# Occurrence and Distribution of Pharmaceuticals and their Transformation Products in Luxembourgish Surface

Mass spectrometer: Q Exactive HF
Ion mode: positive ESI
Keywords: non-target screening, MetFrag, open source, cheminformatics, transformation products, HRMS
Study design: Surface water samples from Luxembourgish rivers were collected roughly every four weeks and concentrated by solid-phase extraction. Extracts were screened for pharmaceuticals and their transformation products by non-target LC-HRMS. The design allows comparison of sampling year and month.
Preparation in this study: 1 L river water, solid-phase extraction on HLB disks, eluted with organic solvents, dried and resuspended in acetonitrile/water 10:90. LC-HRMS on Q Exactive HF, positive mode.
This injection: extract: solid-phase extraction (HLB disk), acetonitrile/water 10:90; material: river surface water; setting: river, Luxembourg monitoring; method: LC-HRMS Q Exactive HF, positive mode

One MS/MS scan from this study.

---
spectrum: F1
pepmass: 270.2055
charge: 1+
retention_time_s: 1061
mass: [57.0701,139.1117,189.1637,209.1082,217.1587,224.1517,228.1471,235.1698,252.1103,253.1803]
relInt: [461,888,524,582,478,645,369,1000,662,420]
annotation: ["C4H9+","C9H15O+","C14H21+ (CH7NO3 lost)",null,"C15H21O+ (2 H2O + NH3 lost)",null,null,"C15H23O2+ (H2O + NH3 lost)",null,"C15H25O3+ (NH3 lost)"]
ID: The ion is C15H28NO3+. Estimated probability 0.95.
